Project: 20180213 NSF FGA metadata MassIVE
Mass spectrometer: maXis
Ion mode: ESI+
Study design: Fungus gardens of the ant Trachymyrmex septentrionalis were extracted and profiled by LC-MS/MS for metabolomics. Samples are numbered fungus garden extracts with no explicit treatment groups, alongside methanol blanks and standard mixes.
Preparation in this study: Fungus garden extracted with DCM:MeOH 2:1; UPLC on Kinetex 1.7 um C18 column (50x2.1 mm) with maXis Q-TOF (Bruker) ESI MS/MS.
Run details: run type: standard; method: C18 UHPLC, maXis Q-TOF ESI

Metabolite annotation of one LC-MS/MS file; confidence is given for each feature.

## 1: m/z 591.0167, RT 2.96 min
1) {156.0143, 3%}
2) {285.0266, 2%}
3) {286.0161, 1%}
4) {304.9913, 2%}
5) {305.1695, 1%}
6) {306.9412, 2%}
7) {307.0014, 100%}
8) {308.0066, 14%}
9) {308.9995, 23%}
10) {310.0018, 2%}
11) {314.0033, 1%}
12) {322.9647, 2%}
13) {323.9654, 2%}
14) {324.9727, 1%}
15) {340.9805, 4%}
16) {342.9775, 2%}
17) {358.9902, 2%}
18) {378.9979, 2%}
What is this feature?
Composition C20H18Cl2N8NaO4S2+; not identified further. Class: Benzene and substituted derivatives.

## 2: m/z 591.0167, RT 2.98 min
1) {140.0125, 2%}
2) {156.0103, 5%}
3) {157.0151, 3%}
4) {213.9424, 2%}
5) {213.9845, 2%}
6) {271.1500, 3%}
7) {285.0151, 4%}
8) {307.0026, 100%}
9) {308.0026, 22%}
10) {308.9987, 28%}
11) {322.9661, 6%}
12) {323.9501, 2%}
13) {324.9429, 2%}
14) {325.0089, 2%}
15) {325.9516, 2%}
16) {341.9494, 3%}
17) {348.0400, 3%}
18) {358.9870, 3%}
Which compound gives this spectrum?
Composition C20H18Cl2N8NaO4S2+; not identified further. Class: Benzene and substituted derivatives.

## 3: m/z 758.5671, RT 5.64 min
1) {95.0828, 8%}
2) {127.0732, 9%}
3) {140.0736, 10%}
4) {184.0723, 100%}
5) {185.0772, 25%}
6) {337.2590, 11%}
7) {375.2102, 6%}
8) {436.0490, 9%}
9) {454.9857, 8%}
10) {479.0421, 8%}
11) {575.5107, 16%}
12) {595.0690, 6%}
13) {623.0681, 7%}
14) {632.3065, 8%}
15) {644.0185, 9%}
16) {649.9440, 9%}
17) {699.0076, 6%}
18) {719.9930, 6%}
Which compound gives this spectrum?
Level 3: PC 34:2 | C42H80NO8P | [M+H]+.
Fragment ions: 184.0723 C5H15NO4P+

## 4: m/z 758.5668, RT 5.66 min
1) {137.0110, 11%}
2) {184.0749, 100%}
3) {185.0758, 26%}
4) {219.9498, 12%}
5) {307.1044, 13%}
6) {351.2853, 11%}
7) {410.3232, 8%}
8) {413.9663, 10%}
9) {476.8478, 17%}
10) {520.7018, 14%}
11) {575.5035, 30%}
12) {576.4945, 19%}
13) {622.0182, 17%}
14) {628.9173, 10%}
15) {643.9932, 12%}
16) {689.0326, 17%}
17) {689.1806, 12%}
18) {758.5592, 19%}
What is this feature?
[M+H]+ of PC 34:2, C42H80NO8P (rule-based lipid annotation).
Fragment ions: 758.5592 precursor; 575.5035 C37H67O4+ (loss of C5H14NO4P); 410.3232 C24H44NO4+; 184.0749 C12H10NO+

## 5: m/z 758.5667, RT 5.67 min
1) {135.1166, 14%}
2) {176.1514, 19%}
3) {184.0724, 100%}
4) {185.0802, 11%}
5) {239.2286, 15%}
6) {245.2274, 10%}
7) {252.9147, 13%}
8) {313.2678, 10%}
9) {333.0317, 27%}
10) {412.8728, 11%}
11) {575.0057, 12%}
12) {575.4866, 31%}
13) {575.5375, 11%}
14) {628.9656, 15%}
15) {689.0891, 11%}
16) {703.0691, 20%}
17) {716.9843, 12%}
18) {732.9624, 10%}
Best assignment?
Lipid: PC 34:2 (C42H80NO8P, [M+H]+). Sum composition; the individual chains are not resolved.
Fragment ions: 575.5375 C38H71O3+ (loss of C4H10NO5P); 245.2274 C18H29+; 185.0802 C9H13O4+; 184.0724 C5H15NO4P+; 135.1166 C10H15+

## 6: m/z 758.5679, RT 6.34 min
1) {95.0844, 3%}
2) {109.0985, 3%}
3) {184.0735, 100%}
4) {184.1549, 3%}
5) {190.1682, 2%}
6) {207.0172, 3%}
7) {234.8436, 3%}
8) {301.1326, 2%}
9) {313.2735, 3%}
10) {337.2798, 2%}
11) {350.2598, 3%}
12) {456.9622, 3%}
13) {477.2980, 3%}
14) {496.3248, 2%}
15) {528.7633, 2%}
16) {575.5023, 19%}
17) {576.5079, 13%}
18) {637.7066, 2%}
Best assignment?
PC 34:2, C42H80NO8P, [M+H]+; phosphatidylcholine by its class-specific fragments.
Fragment ions: 575.5023 C37H67O4+ (loss of C5H14NO4P); 184.0735 C5H15NO4P+

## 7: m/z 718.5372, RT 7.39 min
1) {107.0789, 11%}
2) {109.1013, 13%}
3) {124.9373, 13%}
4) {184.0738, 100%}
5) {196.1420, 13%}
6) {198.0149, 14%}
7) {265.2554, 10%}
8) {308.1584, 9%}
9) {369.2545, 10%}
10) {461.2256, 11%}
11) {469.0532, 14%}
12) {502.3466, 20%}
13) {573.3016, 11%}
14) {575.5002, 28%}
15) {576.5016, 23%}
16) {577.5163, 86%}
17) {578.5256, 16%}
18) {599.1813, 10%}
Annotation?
Composition C39H77NO8P+; not identified further. Class: Glycerophospholipids.
Fragment ions: 578.5256 C33H73NO4P+ (loss of C6H4O4); 577.5163 C37H69O4+ (loss of C2H8NO4P); 575.5002 C37H67O4+ (loss of C2H10NO4P); 502.3466 C23H53NO8P+; 198.0149 C4H9NO6P+; 109.1013 C8H13+

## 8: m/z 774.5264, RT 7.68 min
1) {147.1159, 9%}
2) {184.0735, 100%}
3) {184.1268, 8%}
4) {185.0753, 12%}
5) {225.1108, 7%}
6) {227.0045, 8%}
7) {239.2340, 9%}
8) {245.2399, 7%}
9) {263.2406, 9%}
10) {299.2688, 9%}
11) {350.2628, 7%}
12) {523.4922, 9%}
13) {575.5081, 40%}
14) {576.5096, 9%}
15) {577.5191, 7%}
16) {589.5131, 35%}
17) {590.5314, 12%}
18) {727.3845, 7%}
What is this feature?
Lipid: PS 35:2 (C41H76NO10P, [M+H]+). Only the total of carbons and double bonds is known.
Fragment ions: 590.5314 C34H72NO6+ (loss of C7H5O4P); 577.5191 C37H69O4+ (loss of C4H8NO6P); 225.1108 C12H17O4+; 147.1159 C11H15+
